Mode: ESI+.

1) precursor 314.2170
[59.050]=9 = C3H7O+;[89.060]=100 = C4H9O2+;[133.086]=65 = C6H13O3+ loss of C7H19NO4;[147.102]=5 = C7H15O3+ loss of C6H17NO4;
[177.112]=8;[195.123]=6 = C8H19O5+ loss of C5H13NO2;[232.929]=17;[239.149]=7 = C10H23O6+ loss of C3H9NO;
[250.939]=10;[297.190]=25 = C13H29O7+ loss of NH3
What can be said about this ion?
C13H32NO7+; most likely C13H28O7 as [M+NH4]+. No structure assigned. (p = 0.98). Eluted at 1.9 min.
Chance of each structure for C13H28O7 [M+NH4]+: hexaethylene glycol monomethyl ether, COCCOCCOCCOCCOCCOCCO (30%); OCCCOCCOCCOCCOCCOCCO (25%); CC(O)COCCOCCOCCOCCOCCO (7%); none of these (38%)

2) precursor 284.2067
[59.050]=32 = C3H7O+;[89.060]=100 = C4H9O2+ loss of C8H21NO4;[103.075]=20 = C5H11O2+ loss of C7H19NO4;[133.086]=52 = C6H13O3+ loss of C6H17NO3;
[134.090]=4;[147.102]=16 = C7H15O3+ loss of C5H15NO3;[209.138]=12 = C9H21O5+ loss of C3H9NO;[220.907]=11;
[262.928]=5;[267.180]=31 = C12H27O6+ loss of NH3
What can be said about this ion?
C12H30NO6+; most likely C12H26O6 as [M+NH4]+. No structure assigned. (p = 0.97). Eluted at 2.0 min.
Chance of each structure for C12H26O6 [M+NH4]+: CC(CO)OCC(C)OCCOCCOCCO (in silico) (5%); CC(O)COC(C)COCCOCCOCCO (in silico) (5%); COCCOCCOCCOCCOC(C)CO (3%); none of these (87%)

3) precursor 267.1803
[59.050]=43 = C3H7O+;[87.044]=8 = C4H7O2+ loss of C8H20O4;[89.060]=100 = C4H9O2+ loss of C8H18O4;[90.063]=3;
[95.086]=4;[103.076]=20 = C5H11O2+ loss of C7H16O4;[133.086]=29 = C6H13O3+ loss of C6H14O3;[147.101]=11 = C7H15O3+ loss of C5H12O3;
[220.906]=25;[221.907]=5
Identity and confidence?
C12H27O6+; most likely C12H26O6 as [M+H]+. No structure assigned. Class: Organooxygen compounds. (p = 0.97). Eluted at 2.0 min.
Chance of each structure for C12H26O6 [M+H]+: CC(O)COCCOCCOCCOCC(C)O (8%); CC(CO)OCCOCCOCCOC(C)CO (5%); OCCCOCCOCCOCCOCCCO (5%); CC(CO)OCC(C)OCCOCCOCCO (in silico) (4%); CC(O)COC(C)COCCOCCOCCO (in silico) (3%); none of these (75%)

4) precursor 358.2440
[59.050]=6 = C3H7O+;[87.044]=8 = C4H7O2+;[89.060]=100 = C4H9O2+;[90.063]=3;
[103.075]=3;[133.086]=50 = C6H13O3+;[147.102]=5 = C7H15O3+;[177.113]=14 = C8H17O4+ loss of C7H19NO4;
[341.218]=19 = C15H33O8+ loss of NH3;[342.222]=3
What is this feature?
C15H36NO8+; most likely C15H32O8 as [M+NH4]+. No structure assigned. Class: Organooxygen compounds. (p = 0.99). Eluted at 2.1 min.
Chance of each structure for C15H32O8 [M+NH4]+: COCCOCCOCCOCCOCCOCCOCCO (30%); OCCCOCCOCCOCCOCCOCCOCCO (19%); CC(O)COCCOCCOCCOCCOCCOCCO (17%); CC(CO)OCCOCCOCCOCCOCCOCCO (in silico) (3%); none of these (31%)

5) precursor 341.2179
[73.029]=7 = C3H5O2+;[87.044]=8 = C4H7O2+;[89.060]=100 = C4H9O2+;[133.086]=55 = C6H13O3+;
[177.113]=10 = C8H17O4+ loss of C7H16O4;[205.195]=7
Which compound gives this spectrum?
C15H33O8+; most likely C15H32O8 as [M+H]+. No structure assigned. (p = 0.98). Eluted at 2.1 min.
Chance of each structure for C15H32O8 [M+H]+: CC(O)COCCOCCOCCOCCOCCOCCO (26%); COCCOCCOCCOCCOCCOCCOCCO (21%); OCCCOCCOCCOCCOCCOCCOCCO (10%); CC(CO)OCCOCCOCCOCCOCCOCCO (in silico) (8%); none of these (35%)

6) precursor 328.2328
[59.050]=22 = C3H7O+;[89.060]=100 = C4H9O2+;[103.075]=12 = C5H11O2+;[124.087]=6;
[133.086]=45 = C6H13O3+ loss of C8H21NO4;[147.102]=16 = C7H15O3+ loss of C7H19NO4;[165.113]=7 = C7H17O4+ loss of C7H17NO3;[177.113]=11 = C8H17O4+ loss of C6H17NO3;
[207.124]=7;[311.206]=21 = C14H31O7+ loss of NH3
What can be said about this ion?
C14H34NO7+; most likely C14H30O7 as [M+NH4]+. No structure assigned. Class: Organooxygen compounds. (p = 0.96). Eluted at 2.2 min.
Chance of each structure for C14H30O7 [M+NH4]+: OCCCOCCOCCOCCOCCOCCCO (10%); OCCCOCCCOCCOCCOCCOCCO (in silico) (5%); CC(O)COC(C)COCCOCCOCCOCCO (in silico) (4%); none of these (81%)

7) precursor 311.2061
[59.050]=25 = C3H7O+;[73.029]=6 = C3H5O2+;[89.060]=100 = C4H9O2+;[103.075]=12 = C5H11O2+;
[133.086]=43 = C6H13O3+ loss of C8H18O4;[147.102]=6 = C7H15O3+ loss of C7H16O4;[192.912]=4;[248.901]=20;
[266.911]=6;[288.928]=5
Identity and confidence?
C14H31O7+; most likely C14H30O7 as [M+H]+. No structure assigned. Class: Organooxygen compounds. (p = 0.96). Eluted at 2.2 min.
Chance of each structure for C14H30O7 [M+H]+: CC(O)COC(C)COCCOCCOCCOCCO (in silico) (8%); CC(CO)OCC(C)OCCOCCOCCOCCO (in silico) (7%); CC(O)COCCOCCOCCOCCOCC(C)O (in silico) (3%); none of these (82%)

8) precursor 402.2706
[59.050]=7 = C3H7O+;[87.044]=8 = C4H7O2+;[89.060]=100 = C4H9O2+;[90.063]=3;
[103.075]=3;[133.086]=74 = C6H13O3+;[134.089]=6;[147.102]=3;
[177.113]=18 = C8H17O4+;[385.243]=9 = C17H37O9+ loss of NH3
Which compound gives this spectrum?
C17H40NO9+; most likely C17H36O9 as [M+NH4]+. No structure assigned. Class: Organooxygen compounds. (p = 0.97). Eluted at 2.2 min.
Chance of each structure for C17H36O9 [M+NH4]+: COCCOCCOCCOCCOCCOCCOCCOCCO (23%); OCCOCCOCCOCCCOCCOCCOCCOCCO (in silico) (6%); OCCOCCOCCCOCCOCCOCCOCCOCCO (in silico) (3%); none of these (68%)

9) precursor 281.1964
[59.050]=100 = C3H7O+;[87.044]=8 = C4H7O2+ loss of C9H22O4;[89.060]=56 = C4H9O2+ loss of C9H20O4;[90.977]=7;
[101.060]=8 = C5H9O2+ loss of C8H20O4;[103.075]=40 = C5H11O2+ loss of C8H18O4;[147.101]=8 = C7H15O3+ loss of C6H14O3;[217.960]=23;
[234.961]=8;[252.914]=7
Which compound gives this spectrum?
C13H29O6+; most likely C13H28O6 as [M+H]+. No structure assigned. Class: Organooxygen compounds. (p = 0.96). Eluted at 2.3 min.

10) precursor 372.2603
[59.050]=15 = C3H7O+;[87.044]=6 = C4H7O2+;[89.060]=100 = C4H9O2+;[90.063]=6;
[103.076]=11 = C5H11O2+;[133.086]=59 = C6H13O3+;[147.102]=11 = C7H15O3+;[177.112]=11 = C8H17O4+ loss of C8H21NO4;
[191.128]=7 = C9H19O4+ loss of C7H19NO4;[355.233]=16 = C16H35O8+ loss of NH3
What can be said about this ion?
C16H38NO8+; most likely C16H34O8 as [M+NH4]+. No structure assigned. Class: Organooxygen compounds. (p = 0.99). Eluted at 2.3 min.
Chance of each structure for C16H34O8 [M+NH4]+: COCCOCCOCCOCCOCCOCCOCCOC (8%); CC(O)COC(C)COCCOCCOCCOCCOCCO (in silico) (6%); OCCCOCCOCCOCCOCCOCCOCCCO (4%); none of these (82%)

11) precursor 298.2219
[59.050]=100 = C3H7O+;[87.044]=7 = C4H7O2+;[89.060]=95 = C4H9O2+;[103.075]=69 = C5H11O2+ loss of C8H21NO4;
[147.102]=37 = C7H15O3+ loss of C6H17NO3;[205.144]=7 = C10H21O4+ loss of C3H11NO2;[248.940]=8;[256.908]=9;
[281.195]=39 = C13H29O6+ loss of NH3;[283.175]=7
What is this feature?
C13H32NO6+; most likely C13H28O6 as [M+NH4]+. No structure assigned. Class: Organooxygen compounds. (p = 0.97). Eluted at 2.3 min.
Chance of each structure for C13H28O6 [M+NH4]+: COCCOCCCOCCOCCOCCOC (in silico) (9%); OCCCOCCCOCCCOCCOCCO (in silico) (3%); none of these (88%)

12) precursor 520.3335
[89.060]=100 = C4H9O2+ from *CCOCCO;[91.057]=3;[133.086]=59 = C6H13O3+ from *CCOCCOCCO;[134.089]=4;
[177.113]=18 = C8H17O4+ from *CCOCCOCCOCCO;[299.063]=9;[300.063]=3;[301.060]=5;
[447.347]=4;[503.308]=4 = C22H47O12+ loss of NH3
Identity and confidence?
Level 2: undecaethylene glycol | C22H46O12 | [M+NH4]+ | OCCOCCOCCOCCOCCOCCOCCOCCOCCOCCOCCO. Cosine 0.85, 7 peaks. Eluted at 2.3 min.

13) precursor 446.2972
[59.050]=3;[87.044]=9 = C4H7O2+;[89.060]=100 = C4H9O2+;[91.058]=4;
[133.086]=64 = C6H13O3+;[134.090]=5;[147.102]=3;[177.112]=16 = C8H17O4+;
[314.877]=9;[429.270]=9 = C19H41O10+ loss of NH3
Which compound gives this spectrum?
C19H44NO10+; most likely C19H40O10 as [M+NH4]+. No structure assigned. Class: Organooxygen compounds. (p = 0.97). Eluted at 2.3 min.
Chance of each structure for C19H40O10 [M+NH4]+: CC(O)COCCOCCOCCOCCOCCOCCOCCOCCO (27%); CC(CO)OCCOCCOCCOCCOCCOCCOCCOCCO (in silico) (9%); nonaethylene glycol monomethyl ether, COCCOCCOCCOCCOCCOCCOCCOCCOCCO (7%); OCCCOCCOCCOCCOCCOCCOCCOCCOCCO (in silico) (4%); none of these (53%)

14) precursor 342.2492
[59.050]=65 = C3H7O+;[89.060]=100 = C4H9O2+;[103.075]=41 = C5H11O2+;[133.086]=34 = C6H13O3+;
[147.102]=29 = C7H15O3+ loss of C8H21NO4;[191.128]=11;[194.941]=14;[212.952]=5;
[217.958]=10;[325.221]=33 = C15H33O7+ loss of NH3
Identity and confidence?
C15H36NO7+; most likely C15H32O7 as [M+NH4]+. No structure assigned. Class: Organooxygen compounds. (p = 0.99). Eluted at 2.4 min.
Chance of each structure for C15H32O7 [M+NH4]+: CCOCCOCCOCCOCCOCCOCCOC (11%); COCCOCCCOCCOCCOCCOCCOC (in silico) (8%); OCCCOCCCOCCCOCCOCCOCCO (in silico) (3%); none of these (78%)

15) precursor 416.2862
[59.050]=12 = C3H7O+;[87.044]=7 = C4H7O2+;[89.060]=100 = C4H9O2+;[90.063]=5;
[103.076]=8 = C5H11O2+;[133.086]=65 = C6H13O3+;[147.102]=11 = C7H15O3+;[177.113]=15 = C8H17O4+;
[191.128]=4 = C9H19O4+;[399.259]=11 = C18H39O9+ loss of NH3
What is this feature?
C18H42NO9+; most likely C18H38O9 as [M+NH4]+. No structure assigned. (p = 0.99). Eluted at 2.4 min.
Chance of each structure for C18H38O9 [M+NH4]+: CC(O)COC(C)COCCOCCOCCOCCOCCOCCO (in silico) (13%); COCCOCCOCCOCCOCCOCCOCCOCCCO (5%); COCCOCCOCCOCCOCCOCCOCCOCCOC (5%); CC(CO)OCC(C)OCCOCCOCCOCCOCCOCCO (in silico) (3%); none of these (74%)

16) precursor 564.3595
[87.044]=10 = C4H7O2+;[89.060]=100 = C4H9O2+;[90.063]=10;[131.070]=4 = C6H11O3+;
[133.086]=59 = C6H13O3+;[134.089]=4;[177.112]=17 = C8H17O4+;[315.191]=2;
[353.031]=2;[548.333]=3 = C23H50NO13+ loss of CH4
What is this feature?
[M+NH4]+ of C24H50O13. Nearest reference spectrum dodecaethylene glycol, OCCOCCOCCOCCOCCOCCOCCOCCOCCOCCOCCOCCO; the fit is partial, so an isomer is as likely. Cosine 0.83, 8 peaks. Eluted at 2.4 min.

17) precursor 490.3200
[87.044]=10 = C4H7O2+;[89.060]=100 = C4H9O2+;[133.086]=68 = C6H13O3+;[134.089]=5;
[177.112]=10 = C8H17O4+;[235.176]=5;[265.277]=6;[282.699]=6;
[408.484]=5;[473.295]=7 = C21H45O11+ loss of NH3
Best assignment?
C21H48NO11+; most likely C21H44O11 as [M+NH4]+. No structure assigned. Class: Organooxygen compounds. (p = 0.96). Eluted at 2.4 min.
Chance of each structure for C21H44O11 [M+NH4]+: COCCOCCOCCOCCOCCOCCOCCOCCOCCOCCO (30%); OCCOCCOCCOCCOCCCOCCOCCOCCOCCOCCO (in silico) (3%); CC(O)COCCOCCOCCOCCOCCOCCOCCOCCOCCO (3%); none of these (64%)

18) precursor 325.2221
[59.050]=60 = C3H7O+;[89.060]=100 = C4H9O2+;[98.984]=13;[103.075]=38 = C5H11O2+;
[113.060]=5 = C6H9O2+;[133.086]=27 = C6H13O3+ loss of C9H20O4;[147.102]=22 = C7H15O3+ loss of C8H18O4;[151.194]=5;
[262.929]=9
Annotation?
C15H33O7+; most likely C15H32O7 as [M+H]+. No structure assigned. Class: Organooxygen compounds. (p = 0.97). Eluted at 2.4 min.
Chance of each structure for C15H32O7 [M+H]+: OCCCOCCCOCCCOCCOCCOCCO (in silico) (6%); CCOCCOCCOCCOCCOCCOCCOC (5%); COCCOCCCOCCOCCOCCOCCOC (in silico) (3%); none of these (86%)

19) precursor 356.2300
[59.050]=4;[65.072]=2;[73.029]=2;[87.044]=100 = C4H7O2+;
[89.060]=17 = C4H9O2+;[90.977]=14;[101.059]=10 = C5H9O2+;[133.086]=16 = C6H13O3+;
[147.101]=4;[220.935]=12
What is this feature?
C15H34NO8+; most likely C15H30O8 as [M+NH4]+. No structure assigned. (p = 0.94). Eluted at 2.5 min.

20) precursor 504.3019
[73.029]=100 = C3H5O2+;[87.044]=6 = C4H7O2+;[89.060]=77 = C4H9O2+;[133.086]=54 = C6H13O3+;
[177.113]=6 = C8H17O4+;[195.818]=6;[346.393]=7;[379.862]=6
What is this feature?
C21H46NO12+; most likely C21H42O12 as [M+NH4]+. No structure assigned. (p = 0.93). Eluted at 2.5 min.

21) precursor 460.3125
[59.050]=13 = C3H7O+;[87.044]=8 = C4H7O2+;[89.060]=100 = C4H9O2+;[90.063]=6;
[103.075]=6 = C5H11O2+;[133.086]=61 = C6H13O3+;[134.089]=6;[147.102]=9 = C7H15O3+;
[177.112]=16 = C8H17O4+;[443.288]=7 = C20H43O10+ loss of NH3
Best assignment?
C20H46NO10+; most likely C20H42O10 as [M+NH4]+. No structure assigned. Class: Organooxygen compounds. (p = 0.99). Eluted at 2.5 min.
Chance of each structure for C20H42O10 [M+NH4]+: CC(O)COC(C)COCCOCCOCCOCCOCCOCCOCCO (in silico) (9%); CC(CO)OCC(C)OCCOCCOCCOCCOCCOCCOCCO (in silico) (6%); none of these (85%)

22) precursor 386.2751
[59.050]=40 = C3H7O+;[87.044]=7 = C4H7O2+;[89.060]=100 = C4H9O2+;[101.060]=6 = C5H9O2+;
[103.075]=33 = C5H11O2+;[133.086]=45 = C6H13O3+;[147.102]=32 = C7H15O3+;[191.128]=12 = C9H19O4+ loss of C8H21NO4;
[205.144]=5 = C10H21O4+ loss of C7H19NO4;[369.249]=14 = C17H37O8+ loss of NH3
Identity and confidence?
C17H40NO8+; most likely C17H36O8 as [M+NH4]+. No structure assigned. Class: Organooxygen compounds. (p = 0.99). Eluted at 2.5 min.

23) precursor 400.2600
[57.070]=5 = C4H9+;[73.029]=7 = C3H5O2+;[87.044]=100 = C4H7O2+;[89.060]=24 = C4H9O2+;
[101.060]=17 = C5H9O2+;[103.039]=20 = C4H7O3+;[117.055]=7 = C5H9O3+;[133.086]=10 = C6H13O3+;
[147.066]=5 = C6H11O4+;[307.978]=5
Annotation?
C17H38NO9+; most likely C17H34O9 as [M+NH4]+. No structure assigned. (p = 0.95). Eluted at 2.6 min.
Chance of each structure for C17H34O9 [M+NH4]+: COCCOCCOCCOCCOCCOCCOCCC(=O)OC (16%); CCOC(=O)CCOCCOCCOCCOCCOCCOCCO (12%); none of these (72%)

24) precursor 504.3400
[59.050]=10 = C3H7O+;[73.029]=4;[87.044]=13 = C4H7O2+;[89.060]=100 = C4H9O2+;
[90.063]=3;[103.075]=3;[133.086]=64 = C6H13O3+;[147.101]=5 = C7H15O3+;
[177.112]=15 = C8H17O4+;[191.128]=4 = C9H19O4+
What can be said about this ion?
C22H50NO11+; most likely C22H46O11 as [M+NH4]+. No structure assigned. Class: Organooxygen compounds. (p = 0.94). Eluted at 2.6 min.
Chance of each structure for C22H46O11 [M+NH4]+: CCOCCOCCOCCOCCOCCOCCOCCOCCOCCOCCO (50%); CCC(O)COCCOCCOCCOCCOCCOCCOCCOCCOCCO (4%); none of these (46%)

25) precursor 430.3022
[59.050]=31 = C3H7O+;[87.044]=8 = C4H7O2+;[89.060]=100 = C4H9O2+;[101.060]=6 = C5H9O2+;
[103.075]=20 = C5H11O2+;[133.086]=53 = C6H13O3+;[147.102]=22 = C7H15O3+;[177.113]=8 = C8H17O4+;
[191.128]=10 = C9H19O4+;[413.276]=9 = C19H41O9+ loss of NH3
Best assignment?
C19H44NO9+; most likely C19H40O9 as [M+NH4]+. No structure assigned. (p = 0.96). Eluted at 2.6 min.

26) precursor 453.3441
[100.112]=39 = C6H14N+;[182.154]=9 = C11H20NO+;[209.165]=33 = C12H21N2O+;[210.150]=31 = C12H20NO2+;
[226.192]=11 = C12H24N3O+;[326.280]=6 = C18H36N3O2+ loss of C6H9NO2;[336.227]=11 = C18H30N3O3+ loss of C6H15NO;[435.333]=30 = C24H43N4O3+ loss of H2O;
[436.336]=10;[453.344]=100 = precursor
Best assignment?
The ion is C24H45N4O4+. Class: Lactams. (p = 1.00). Eluted at 2.6 min.

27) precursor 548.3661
[59.050]=4;[72.081]=4;[87.044]=7 = C4H7O2+;[89.060]=100 = C4H9O2+;
[90.063]=4;[133.086]=50 = C6H13O3+;[134.090]=6;[147.102]=5 = C7H15O3+;
[177.112]=14 = C8H17O4+;[401.717]=4
Which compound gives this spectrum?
C24H54NO12+; most likely C24H50O12 as [M+NH4]+. No structure assigned. Class: Organooxygen compounds. (p = 0.92). Eluted at 2.7 min.
Chance of each structure for C24H50O12 [M+NH4]+: CCOCCOCCOCCOCCOCCOCCOCCOCCOCCOCCOCCO (in silico) (13%); none of these (87%)

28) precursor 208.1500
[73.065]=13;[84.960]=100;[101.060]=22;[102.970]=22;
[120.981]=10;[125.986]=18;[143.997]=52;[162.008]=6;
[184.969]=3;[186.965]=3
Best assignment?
No confident match or formula. Eluted at 2.7 min.

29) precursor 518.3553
[59.050]=21 = C3H7O+;[87.044]=12 = C4H7O2+;[89.060]=100 = C4H9O2+;[91.057]=10;
[103.075]=14 = C5H11O2+;[133.086]=63 = C6H13O3+;[140.107]=16;[147.102]=12 = C7H15O3+;
[177.113]=11 = C8H17O4+;[299.060]=23
Identity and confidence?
C23H52NO11+; most likely C23H48O11 as [M+NH4]+. No structure assigned. (p = 0.94). Eluted at 2.8 min.

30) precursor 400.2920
[59.050]=58 = C3H7O+;[87.044]=6 = C4H7O2+;[89.060]=100 = C4H9O2+;[101.060]=12 = C5H9O2+;
[103.075]=45 = C5H11O2+;[133.086]=48 = C6H13O3+;[147.102]=37 = C7H15O3+;[161.118]=6 = C8H17O3+;
[191.128]=11 = C9H19O4+;[383.265]=12 = C18H39O8+ loss of NH3
What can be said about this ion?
C18H42NO8+; most likely C18H38O8 as [M+NH4]+. No structure assigned. Class: Organooxygen compounds. (p = 0.99). Eluted at 2.8 min.

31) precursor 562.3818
[59.050]=19 = C3H7O+;[87.044]=8 = C4H7O2+;[89.060]=100 = C4H9O2+;[103.075]=7 = C5H11O2+;
[133.086]=46 = C6H13O3+;[134.090]=5;[147.102]=7 = C7H15O3+;[177.112]=8 = C8H17O4+;
[191.128]=5 = C9H19O4+;[439.065]=5
Annotation?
C25H56NO12+; most likely C25H52O12 as [M+NH4]+. No structure assigned. Class: Organooxygen compounds. (p = 0.97). Eluted at 2.8 min.
Chance of each structure for C25H52O12 [M+NH4]+: CC(C)OCCOCCOCCOCCOCCOCCOCCOCCOCCOCCOCCO (6%); CCOCCOCCOCCOCCOCCOCCOCCOCCOCCOCCOCCOC (5%); CC(COCCOCCOCCOCCOCCO)OCC(C)OCC(C)OCCOCCOCCO (in silico) (4%); none of these (85%)

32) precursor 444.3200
[59.050]=36 = C3H7O+;[73.029]=4 = C3H5O2+;[87.044]=9 = C4H7O2+;[89.060]=100 = C4H9O2+;
[91.057]=4;[103.075]=30 = C5H11O2+;[133.086]=54 = C6H13O3+;[147.102]=27 = C7H15O3+;
[177.112]=15 = C8H17O4+;[191.128]=9 = C9H19O4+
Annotation?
C20H46NO9+; most likely C20H42O9 as [M+NH4]+. No structure assigned. Class: Organooxygen compounds. (p = 0.95). Eluted at 2.9 min.
Chance of each structure for C20H42O9 [M+NH4]+: CC(O)COC(C)COC(C)COC(C)COCCOCCOCCOCCO (in silico) (12%); CC(CO)OCC(C)OCC(C)OCC(C)OCCOCCOCCOCCO (in silico) (9%); none of these (79%)

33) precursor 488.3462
[59.050]=34 = C3H7O+;[73.029]=7 = C3H5O2+;[87.044]=12 = C4H7O2+;[89.060]=100 = C4H9O2+;
[101.060]=9 = C5H9O2+;[103.075]=24 = C5H11O2+;[133.086]=40 = C6H13O3+;[147.102]=22 = C7H15O3+;
[177.113]=8 = C8H17O4+;[191.128]=8 = C9H19O4+
Which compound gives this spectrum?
C22H50NO10+; most likely C22H46O10 as [M+NH4]+. No structure assigned. (p = 0.99). Eluted at 2.9 min.
Chance of each structure for C22H46O10 [M+NH4]+: CCCOCCOCCOCCOCCOCCOCCOCCOCCOCCOC (28%); COCCOCCOCCOCCOCCOCCOCCOCCOCCOC(C)C (11%); none of these (61%)

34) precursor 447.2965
[100.112]=100 = C6H14N+;[133.028]=11 = C8H5O2+;[142.123]=29 = C8H16NO+;[149.024]=30 = C8H5O3+;
[247.144]=62 = C14H19N2O2+;[387.278]=30 = C22H35N4O2+ loss of C2H4O2;[388.256]=35 = C22H34N3O3+ loss of C2H5NO;[389.264]=10;
[405.287]=38 = C22H37N4O3+ loss of C2H2O;[447.297]=92 = precursor
Annotation?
C24H39N4O4+; most likely C24H38N4O4 as [M+H]+. No structure assigned. Class: Benzene and substituted derivatives. (p = 0.97). Eluted at 2.9 min.

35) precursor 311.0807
[108.044]=23 = C6H6NO+;[148.087]=6;[156.012]=51 = C6H6NO2S+ loss of C6H9N3O2;[156.077]=70 = C6H10N3O2+ loss of C6H5NO2S;
[218.023]=7 = C6H8N3O4S+ loss of C6H7N;[245.104]=9 = C12H13N4O2+ loss of H2O2S;[248.901]=17;[266.912]=16;
[288.928]=7;[311.080]=100 = precursor
Which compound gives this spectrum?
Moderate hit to Sulfadimethoxine, COc1cc(NS(=O)(=O)c2ccc(N)cc2)nc(OC)n1; C12H14N4O4S as [M+H]+. The formula is firmer than the structure. Ambiguous: Sulfadoxine (COc1ncnc(NS(=O)(=O)c2ccc(N)cc2)c1OC) fits too. Class: Benzene and substituted derivatives. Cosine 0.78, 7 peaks. Eluted at 2.9 min.

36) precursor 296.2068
[59.050]=79 = C3H7O+;[84.960]=11;[87.044]=100 = C4H7O2+;[117.091]=24 = C6H13O2+ loss of C7H17NO4;
[176.939]=9;[204.934]=15;[214.917]=13;[222.944]=9;
[232.928]=89;[250.939]=64
Identity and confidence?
C13H30NO6+; most likely C13H26O6 as [M+NH4]+. No structure assigned. (p = 0.99). Eluted at 2.9 min.
Chance of each structure for C13H26O6 [M+NH4]+: CC(COC(C)COC(C)COC(C)CO)OC=O (in silico) (9%); CC(O)COC(C)COC(C)COC(C)COC=O (in silico) (6%); none of these (85%)

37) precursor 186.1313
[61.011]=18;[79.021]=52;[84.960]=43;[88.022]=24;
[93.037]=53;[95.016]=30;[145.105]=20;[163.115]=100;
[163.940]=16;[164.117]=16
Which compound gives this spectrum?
Unknown. Eluted at 3.0 min.

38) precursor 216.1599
[135.117]=26 = C10H15+ loss of CH7NO3;[152.144]=24 = C10H18N+ loss of CH2O2 + H2O;[153.128]=11 = C10H17O+ loss of CH5NO2;[155.071]=17;
[173.081]=12;[176.972]=25;[194.943]=51;[194.983]=13;
[198.149]=100 = C11H20NO2+ loss of H2O;[199.152]=16
What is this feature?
C11H22NO3+; most likely C11H21NO3 as [M+H]+. No structure assigned. (p = 0.93). Eluted at 3.0 min.

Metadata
Instrument: Q Exactive
This injection: run type: blank; method: Q Exactive, Vanquish, DDA, positive mode
Title: cyclic peptide 94NPD2 - positive mode
Tags: gnps
